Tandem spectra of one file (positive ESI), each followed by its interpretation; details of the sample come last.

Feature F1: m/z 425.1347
163.0396, 3.5 (C9H7O3+) | 181.0762, 4.7 (C12H9N2+) | 301.0966, 3.8 (C19H13N2O2+) | 305.0920, 7.5 (C18H13N2O3+) | 329.0919, 5.6 (C20H13N2O3+) | 347.1034, 7.0 (C20H15N2O4+) | 357.0844, 3.8 | 375.0970, 7.2 (C21H15N2O5+) | 379.1288, 6.0 (C21H19N2O5+) | 389.1145, 7.8 (C22H17N2O5+) | 393.1078, 3.2 (C21H17N2O6+) | 397.1401, 43.5 (C21H21N2O6+) | 407.1240, 28.1 (C22H19N2O6+) | 425.1344, 100.0 (C22H21N2O7+ (precursor))
Assignment: Likely formula C22H20N2O7 ([M+H]+, ion C22H21N2O7+). Eluted at 3.1 min.

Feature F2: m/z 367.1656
107.0856, 2.1 | 136.0617, 2.9 | 149.0962, 3.3 | 182.0839, 10.1 (C12H10N2+•) | 235.0866, 11.1 (C15H11N2O+) | 263.0816, 82.7 (C16H11N2O2+) | 307.1065, 2.4 | 307.1443, 2.3 | 317.1285, 69.2 (C20H17N2O2+) | 335.1394, 5.4 (C20H19N2O3+) | 349.1549, 100.0 (C21H21N2O3+) | 367.1680, 36.1 (C21H23N2O4+ (precursor))
Assignment: The ion is C21H23N2O4+. Eluted at 3.2 min.

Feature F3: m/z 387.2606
83.0606, 11.6 (C4H7N2+) | 84.0446, 10.4 (C4H6NO+) | 86.0966, 100.0 (C5H12N+) | 129.0660, 20.8 (C5H9N2O2+) | 131.1180, 8.3 (C6H15N2O+) | 146.1177, 57.7 (C7H16NO2+) | 169.1336, 6.7 (C9H17N2O+) | 196.1446, 50.2 (C10H18N3O+) | 197.1286, 34.0 (C10H17N2O2+) | 214.1552, 26.1 (C10H20N3O2+) | 224.1397, 16.4 (C11H18N3O2+) | 225.1236, 7.8 (C11H17N2O3+) | 242.1501, 15.3 (C11H20N3O3+) | 369.2497, 14.6 (C18H33N4O4+)
Assignment: Likely formula C18H34N4O5 ([M+H]+, ion C18H35N4O5+). Eluted at 3.2 min.

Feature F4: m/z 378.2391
69.0703, 2.0 | 72.0811, 43.3 (C4H10N+) | 86.0966, 100.0 (C5H12N+) | 120.0809, 21.3 (C8H10N+) | 166.0864, 7.2 (C9H12NO2+) | 185.1649, 75.3 (C10H21N2O+) | 213.1600, 23.6 (C11H21N2O2+) | 219.1495, 6.2 (C13H19N2O+) | 233.1656, 2.6 | 265.1552, 5.4 (C14H21N2O3+) | 279.1707, 2.4
Assignment: Likely formula C20H31N3O4 ([M+H]+, ion C20H32N3O4+). Eluted at 3.1 min.
Chance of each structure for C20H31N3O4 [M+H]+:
  Ile-Val-Phe, CCC(C)C(N)C(=O)NC(C(=O)NC(Cc1ccccc1)C(=O)O)C(C)C (44%)
  Leu-Val-Phe, CC(C)CC(N)C(=O)NC(C(=O)NC(Cc1ccccc1)C(=O)O)C(C)C (4%)
  Val-Ile-Phe, CCC(C)C(NC(=O)C(N)C(C)C)C(=O)NC(Cc1ccccc1)C(=O)O (3%)
  other (49%)

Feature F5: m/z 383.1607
81.0701, 2.3 (C6H9+) | 182.0844, 5.4 (C12H10N2+•) | 235.0872, 4.1 (C15H11N2O+) | 235.1218, 3.0 | 263.0823, 4.4 (C16H11N2O2+) | 267.1130, 13.5 (C16H15N2O2+) | 277.1345, 3.2 (C18H17N2O+) | 305.1288, 14.4 (C19H17N2O2+) | 333.1223, 2.9 | 337.1548, 21.2 (C20H21N2O3+) | 351.1357, 3.2 | 365.1487, 12.7 | 365.1944, 3.4 | 383.1601, 100.0 (C21H23N2O5+ (precursor))
Assignment: The ion is C21H23N2O5+. Eluted at 3.2 min.

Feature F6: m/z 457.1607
199.0865, 3.3 | 226.0738, 6.6 | 263.0820, 3.8 | 301.0978, 3.3 | 347.1021, 10.4 (C20H15N2O4+) | 361.1187, 3.7 | 375.0986, 6.6 (C21H15N2O5+) | 379.1294, 7.2 (C21H19N2O5+) | 389.1136, 20.7 (C22H17N2O5+) | 407.1241, 100.0 (C22H19N2O6+) | 421.1427, 8.6 | 425.1348, 75.1 (C22H21N2O7+) | 439.1550, 5.8 | 457.1613, 11.2 (C23H25N2O8+ (precursor))
Assignment: Likely formula C23H24N2O8 ([M+H]+, ion C23H25N2O8+). Eluted at 3.2 min.

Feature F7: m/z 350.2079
72.0811, 36.6 (C4H10N+) | 86.0966, 7.5 (C5H12N+) | 104.0704, 5.0 (C4H10NO2+) | 120.0809, 100.0 (C8H10N+) | 132.1022, 5.6 (C6H14NO2+) | 143.1180, 42.0 (C7H15N2O+) | 147.0919, 5.5 (C9H11N2+) | 171.1129, 11.0 (C8H15N2O2+) | 180.1020, 61.7 (C10H14NO2+) | 191.0816, 26.4 (C10H11N2O2+) | 191.1179, 19.8 (C11H15N2O+) | 203.1388, 4.7 (C9H19N2O3+) | 219.1132, 9.4 (C12H15N2O2+) | 307.1288, 22.4
Assignment: Likely formula C18H27N3O4 ([M+H]+, ion C18H28N3O4+). Eluted at 3.1 min.

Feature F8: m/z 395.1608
181.0759, 9.5 (C12H9N2+) | 182.0838, 9.1 | 247.1233, 17.6 (C17H15N2+) | 265.0977, 11.6 (C16H13N2O2+) | 275.1180, 24.8 (C18H15N2O+) | 285.1028, 10.0 (C19H13N2O+) | 303.1129, 14.8 (C19H15N2O2+) | 307.1442, 25.7 (C19H19N2O2+) | 335.1032, 7.9 (C19H15N2O4+) | 335.1392, 98.2 (C20H19N2O3+) | 363.1346, 46.9 (C21H19N2O4+) | 367.1292, 25.3 (C20H19N2O5+) | 377.1132, 11.9 | 395.1613, 100.0 (C22H23N2O5+ (precursor))
Assignment: Likely formula C22H22N2O5 ([M+H]+, ion C22H23N2O5+). Eluted at 3.2 min.
Chance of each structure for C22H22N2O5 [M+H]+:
  COC(=O)C1=COC(C)C(COC(C)=O)C1c1nccc2c1[nH]c1ccccc12 (in silico) (14%)
  COC(=O)C1=COCC(CCOC(C)=O)C1c1nccc2c1[nH]c1ccccc12 (in silico) (4%)
  CC=C1C2CC3C4=Nc5ccccc5C4(C2C(=O)OC)C2C(OC(C)=O)ON3C12 (4%)
  other (78%)

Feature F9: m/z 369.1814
108.0808, 1.0 (C7H10N+) | 124.0392, 0.9 (C6H6NO2+) | 132.0808, 1.2 (C9H10N+) | 158.0602, 1.3 (C10H8NO+) | 160.0759, 20.1 (C10H10NO+) | 178.0866, 1.7 (C10H12NO2+) | 187.0866, 2.5 (C11H11N2O+) | 201.1024, 2.7 (C12H13N2O+) | 213.1026, 2.0 (C13H13N2O+) | 265.0973, 0.9 (C16H13N2O2+) | 267.1491, 1.3 (C17H19N2O+) | 293.1282, 1.1 (C18H17N2O2+) | 337.1550, 17.7 (C20H21N2O3+) | 369.1815, 100.0 (C21H25N2O4+ (precursor))
Assignment: C21H24N2O4, seen as [M+H]+. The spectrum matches Mitraphylline, COC(=O)C1=COC(C)C2CN3CCC4(C(O)=Nc5ccccc54)C3CC12 (MSI level 2). Eluted at 3.1 min.

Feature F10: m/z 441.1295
86.0966, 7.1 (C5H12N+) | 226.0736, 9.5 | 263.0821, 11.1 (C16H11N2O2+) | 289.0614, 17.7 (C17H9N2O3+) | 321.0869, 12.4 (C18H13N2O4+) | 345.0873, 16.1 (C20H13N2O4+) | 347.1031, 32.4 (C20H15N2O4+) | 363.0971, 6.6 (C20H15N2O5+) | 373.0822, 70.0 (C21H13N2O5+) | 391.0929, 26.2 (C21H15N2O6+) | 405.1085, 27.8 (C22H17N2O6+) | 409.1032, 100.0 (C21H17N2O7+) | 423.1189, 76.4 (C22H19N2O7+) | 441.1294, 69.4 (C22H21N2O8+ (precursor))
Assignment: Likely formula C22H20N2O8 ([M+H]+, ion C22H21N2O8+). Eluted at 3.2 min.

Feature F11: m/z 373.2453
86.0966, 100.0 (C5H12N+) | 141.1023, 8.1 (C7H13N2O+) | 146.1177, 11.4 (C7H16NO2+) | 155.1180, 8.6 (C8H15N2O+) | 166.0865, 6.9 (C9H12NO2+) | 183.1130, 20.1 (C9H15N2O2+) | 200.1395, 36.9 (C9H18N3O2+) | 201.1234, 3.7 | 211.1079, 8.5 (C10H15N2O3+) | 226.1076, 7.2 (C11H16NO4+) | 228.1346, 24.5 (C10H18N3O3+) | 243.1342, 6.0 (C11H19N2O4+) | 260.1608, 6.7 (C11H22N3O4+) | 296.1971, 6.5 (C15H26N3O3+)
Assignment: Likely formula C17H32N4O5 ([M+H]+, ion C17H33N4O5+). Eluted at 3.2 min.

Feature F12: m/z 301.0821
169.0762, 2.8 (C11H9N2+) | 195.0553, 16.2 (C12H7N2O+) | 209.0710, 6.5 (C13H9N2O+) | 211.0867, 45.6 (C13H11N2O+) | 213.0657, 3.6 (C12H9N2O2+) | 221.0711, 4.3 (C14H9N2O+) | 237.0661, 5.6 (C14H9N2O2+) | 239.0816, 14.4 (C14H11N2O2+) | 241.0609, 7.3 (C13H9N2O3+) | 255.0765, 10.6 (C14H11N2O3+) | 265.0610, 11.8 (C15H9N2O3+) | 273.0872, 66.6 (C14H13N2O4+) | 283.0717, 41.7 (C15H11N2O4+) | 301.0822, 100.0 (C15H13N2O5+ (precursor))
Assignment: Likely formula C15H12N2O5 ([M+H]+, ion C15H13N2O5+). Eluted at 3.2 min.
Chance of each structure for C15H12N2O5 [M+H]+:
  O=C(O)CC(O)c1nc(C(=O)O)cc2c1[nH]c1ccccc12 (in silico) (19%)
  O=C(O)c1cc2c([nH]c3ccccc32)c(CC(O)C(=O)O)n1 (in silico) (3%)
  other (78%)

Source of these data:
Source given for the study: environmental samples
Mass spectrometer: Q Exactive
Preparation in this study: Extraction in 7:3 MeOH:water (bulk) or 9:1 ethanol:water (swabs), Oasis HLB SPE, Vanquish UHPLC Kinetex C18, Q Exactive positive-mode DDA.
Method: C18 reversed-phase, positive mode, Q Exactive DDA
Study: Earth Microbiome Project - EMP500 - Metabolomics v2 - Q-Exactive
